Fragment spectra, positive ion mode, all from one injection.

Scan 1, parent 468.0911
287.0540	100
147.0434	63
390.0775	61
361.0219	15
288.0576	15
No confident match or formula.

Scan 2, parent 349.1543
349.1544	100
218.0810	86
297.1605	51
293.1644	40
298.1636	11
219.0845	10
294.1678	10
Composition C21H21N2O3+; not identified further. (p = 0.97).
Peak assignments: m/z 349.1544 precursor | m/z 293.1644 C19H21N2O+ | m/z 218.0810 C12H12NO3+
Possible structures for C21H21N2O3 [M]+ (probability): Serpentine, COC(=O)C1=COC(C)C2C[n+]3ccc4c([nH]c5ccccc54)c3CC12: 30% | something else: 70%

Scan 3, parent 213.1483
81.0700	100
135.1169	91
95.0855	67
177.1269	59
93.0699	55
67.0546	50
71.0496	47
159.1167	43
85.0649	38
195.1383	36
Composition C12H21O3+; not identified further. (p = 0.99).
Peak assignments: m/z 195.1383 C12H19O2+ | m/z 177.1269 C12H17O+ | m/z 159.1167 C12H15+ | m/z 135.1169 C10H15+ | m/z 95.0855 C7H11+ | m/z 93.0699 C7H9+ | m/z 85.0649 C5H9O+ | m/z 81.0700 C6H9+ | m/z 71.0496 C4H7O+ | m/z 67.0546 C5H7+

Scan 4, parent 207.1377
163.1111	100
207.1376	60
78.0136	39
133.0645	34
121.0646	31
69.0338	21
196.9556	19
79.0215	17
Composition C13H19O2+; not identified further. (p = 0.98).
Peak assignments: m/z 207.1376 precursor | m/z 163.1111 C11H15O+ | m/z 133.0645 C9H9O+ | m/z 121.0646 C8H9O+ | m/z 69.0338 C4H5O+
Possible structures for C13H18O2 [M+H]+ (probability): 2,4,6-Trimethyl-4-phenyl-1,3-dioxane, CC1CC(C)(c2ccccc2)OC(C)O1: 20% | something else: 80%

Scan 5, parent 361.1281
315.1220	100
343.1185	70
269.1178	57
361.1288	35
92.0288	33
Composition C19H21O7+; not identified further. (p = 0.99).
Peak assignments: m/z 361.1288 precursor | m/z 343.1185 C19H19O6+ | m/z 315.1220 C18H19O5+ | m/z 269.1178 C17H17O3+

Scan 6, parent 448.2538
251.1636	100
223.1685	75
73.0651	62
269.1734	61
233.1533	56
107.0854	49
Likely formula C21H34O9 ([M+NH4]+, ion C21H38NO9+). (p = 0.90).
Peak assignments: m/z 251.1636 C15H23O3+ | m/z 233.1533 C15H21O2+ | m/z 223.1685 C14H23O2+ | m/z 107.0854 C8H11+ | m/z 73.0651 C4H9O+

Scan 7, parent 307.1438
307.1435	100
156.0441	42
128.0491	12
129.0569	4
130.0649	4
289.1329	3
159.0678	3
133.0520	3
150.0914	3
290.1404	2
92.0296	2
Composition C19H19N2O2+; not identified further. (p = 0.99).
Peak assignments: m/z 307.1435 precursor | m/z 289.1329 C19H17N2O+ | m/z 156.0441 C10H6NO+ | m/z 150.0914 C9H12NO+ | m/z 130.0649 C9H8N+ | m/z 129.0569 C9H7N+• | m/z 128.0491 C9H6N+

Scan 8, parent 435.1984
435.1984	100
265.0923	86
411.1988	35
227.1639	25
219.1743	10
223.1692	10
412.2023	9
Likely formula C21H32O8 ([M+Na]+, ion C21H32NaO8+). This ion alone may not settle the call. (p = 0.92).
Peak assignments: m/z 435.1984 precursor | m/z 265.0923 C10H17O8+ | m/z 227.1639 C13H23O3+ | m/z 223.1692 C14H23O2+ | m/z 219.1743 C15H23O+

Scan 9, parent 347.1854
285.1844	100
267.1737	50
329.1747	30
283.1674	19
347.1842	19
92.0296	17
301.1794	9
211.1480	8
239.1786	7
Composition C20H27O5+; not identified further. (p = 1.00).
Peak assignments: m/z 347.1842 precursor | m/z 329.1747 C20H25O4+ | m/z 301.1794 C19H25O3+ | m/z 285.1844 C19H25O2+ | m/z 267.1737 C19H23O+ | m/z 239.1786 C18H23+ | m/z 211.1480 C16H19+

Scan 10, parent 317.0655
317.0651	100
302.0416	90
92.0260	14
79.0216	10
Composition C16H13O7+; not identified further. (p = 1.00).
Peak assignments: m/z 317.0651 precursor | m/z 302.0416 C15H10O7+• | m/z 92.0260 C6H4O+•

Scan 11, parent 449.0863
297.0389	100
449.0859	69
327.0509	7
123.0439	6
Composition C24H17O9+; not identified further. (p = 0.99).
Peak assignments: m/z 449.0859 precursor | m/z 327.0509 C17H11O7+ | m/z 297.0389 C16H9O6+ | m/z 123.0439 C7H7O2+

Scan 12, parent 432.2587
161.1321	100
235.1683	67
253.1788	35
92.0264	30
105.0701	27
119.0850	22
Likely formula C21H34O8 ([M+NH4]+, ion C21H38NO8+). (p = 0.97).
Peak assignments: m/z 235.1683 C15H23O2+ | m/z 161.1321 C12H17+ | m/z 119.0850 C9H11+ | m/z 105.0701 C8H9+ | m/z 92.0264 C6H4O+•

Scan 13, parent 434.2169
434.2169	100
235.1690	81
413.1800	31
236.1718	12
Composition C23H32NO7+; not identified further. Likely class: Prenol lipids. (p = 0.92).
Peak assignments: m/z 434.2169 precursor | m/z 235.1690 C15H23O2+

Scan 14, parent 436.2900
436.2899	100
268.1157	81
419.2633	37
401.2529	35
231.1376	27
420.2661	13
C21H42NO8+ fits the precursor and fragments; [M+NH4]+ of C21H38O8. Structure not assigned.
Peak assignments: m/z 436.2899 precursor | m/z 419.2633 C21H39O8+ | m/z 401.2529 C21H37O7+ | m/z 231.1376 C15H19O2+

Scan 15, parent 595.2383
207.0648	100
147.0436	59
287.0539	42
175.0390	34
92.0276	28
Composition C29H39O13+; not identified further. (p = 0.94).
Peak assignments: m/z 207.0648 C11H11O4+ | m/z 175.0390 C10H7O3+ | m/z 147.0436 C9H7O2+

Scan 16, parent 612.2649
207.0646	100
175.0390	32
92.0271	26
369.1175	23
Likely formula C29H38O13 ([M+NH4]+, ion C29H42NO13+). (p = 0.99).
Peak assignments: m/z 369.1175 C17H21O9+ | m/z 207.0646 C11H11O4+ | m/z 175.0390 C10H7O3+
Possible structures for C29H38O13 [M+NH4]+ (probability): COc1cc(C=CC(=O)OCC2OC(OCCC=CCC3C(=O)CCC3CC(=O)O)C(O)C(O)C2O)cc(OC)c1O (in silico): 15% | something else: 85%

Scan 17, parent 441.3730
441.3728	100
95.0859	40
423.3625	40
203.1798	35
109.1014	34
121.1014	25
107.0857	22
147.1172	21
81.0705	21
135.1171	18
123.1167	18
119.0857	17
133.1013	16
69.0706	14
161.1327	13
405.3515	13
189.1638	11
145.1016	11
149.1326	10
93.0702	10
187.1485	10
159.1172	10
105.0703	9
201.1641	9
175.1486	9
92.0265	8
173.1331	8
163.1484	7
Composition C30H49O2+; not identified further. (p = 1.00).
Peak assignments: m/z 441.3728 precursor | m/z 423.3625 C30H47O+ | m/z 405.3515 C30H45+ | m/z 203.1798 C15H23+ | m/z 201.1641 C15H21+ | m/z 189.1638 C14H21+ | m/z 187.1485 C14H19+ | m/z 175.1486 C13H19+ | m/z 173.1331 C13H17+ | m/z 163.1484 C12H19+ | m/z 161.1327 C12H17+ | m/z 159.1172 C12H15+ | m/z 149.1326 C11H17+ | m/z 147.1172 C11H15+ | m/z 145.1016 C11H13+ | m/z 135.1171 C10H15+ | m/z 133.1013 C10H13+ | m/z 123.1167 C9H15+ | m/z 121.1014 C9H13+ | m/z 119.0857 C9H11+ | m/z 109.1014 C8H13+ | m/z 107.0857 C8H11+ | m/z 105.0703 C8H9+ | m/z 95.0859 C7H11+ | m/z 93.0702 C7H9+ | m/z 92.0265 C6H4O+• | m/z 81.0705 C6H9+ | m/z 69.0706 C5H9+

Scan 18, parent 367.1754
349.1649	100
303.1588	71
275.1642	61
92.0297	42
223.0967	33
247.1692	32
Best ion formula, uncertain: C19H27O7+. (p = 0.78).
Peak assignments: m/z 349.1649 C19H25O6+ | m/z 303.1588 C18H23O4+ | m/z 275.1642 C17H23O3+ | m/z 247.1692 C16H23O2+ | m/z 223.0967 C12H15O4+

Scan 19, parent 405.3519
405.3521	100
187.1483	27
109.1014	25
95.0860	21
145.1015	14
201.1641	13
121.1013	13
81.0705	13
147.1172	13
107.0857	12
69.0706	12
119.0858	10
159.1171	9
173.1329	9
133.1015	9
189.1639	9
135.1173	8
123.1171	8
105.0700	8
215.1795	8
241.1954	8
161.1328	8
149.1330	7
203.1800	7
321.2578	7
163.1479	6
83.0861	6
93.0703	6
Composition C30H45+; not identified further. (p = 0.98).
Peak assignments: m/z 405.3521 precursor | m/z 321.2578 C24H33+ | m/z 241.1954 C18H25+ | m/z 215.1795 C16H23+ | m/z 203.1800 C15H23+ | m/z 201.1641 C15H21+ | m/z 189.1639 C14H21+ | m/z 187.1483 C14H19+ | m/z 173.1329 C13H17+ | m/z 163.1479 C12H19+ | m/z 161.1328 C12H17+ | m/z 159.1171 C12H15+ | m/z 149.1330 C11H17+ | m/z 147.1172 C11H15+ | m/z 145.1015 C11H13+ | m/z 135.1173 C10H15+ | m/z 133.1015 C10H13+ | m/z 123.1171 C9H15+ | m/z 121.1013 C9H13+ | m/z 119.0858 C9H11+ | m/z 109.1014 C8H13+ | m/z 107.0857 C8H11+ | m/z 105.0700 C8H9+ | m/z 95.0860 C7H11+ | m/z 93.0703 C7H9+ | m/z 83.0861 C6H11+ | m/z 81.0705 C6H9+ | m/z 69.0706 C5H9+

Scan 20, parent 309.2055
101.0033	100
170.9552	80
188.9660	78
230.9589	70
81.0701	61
Unassigned.

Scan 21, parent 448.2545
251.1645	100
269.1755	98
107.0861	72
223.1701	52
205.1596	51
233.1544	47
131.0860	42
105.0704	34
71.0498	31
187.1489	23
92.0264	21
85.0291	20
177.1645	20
Likely formula C21H34O9 ([M+NH4]+, ion C21H38NO9+). (p = 0.90).
Peak assignments: m/z 269.1755 C15H25O4+ | m/z 251.1645 C15H23O3+ | m/z 233.1544 C15H21O2+ | m/z 223.1701 C14H23O2+ | m/z 205.1596 C14H21O+ | m/z 187.1489 C14H19+ | m/z 177.1645 C13H21+ | m/z 131.0860 C10H11+ | m/z 107.0861 C8H11+ | m/z 105.0704 C8H9+ | m/z 92.0264 C6H4O+• | m/z 85.0291 C4H5O2+ | m/z 71.0498 C4H7O+

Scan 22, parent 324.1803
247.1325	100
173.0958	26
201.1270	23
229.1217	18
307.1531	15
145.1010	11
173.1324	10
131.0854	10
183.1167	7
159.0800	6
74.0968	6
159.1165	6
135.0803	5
Composition C17H26NO5+; not identified further. (p = 1.00).
Peak assignments: m/z 307.1531 C17H23O5+ | m/z 247.1325 C15H19O3+ | m/z 229.1217 C15H17O2+ | m/z 201.1270 C14H17O+ | m/z 183.1167 C14H15+ | m/z 173.1324 C13H17+ | m/z 173.0958 C12H13O+ | m/z 159.1165 C12H15+ | m/z 159.0800 C11H11O+ | m/z 145.1010 C11H13+ | m/z 135.0803 C9H11O+ | m/z 131.0854 C10H11+
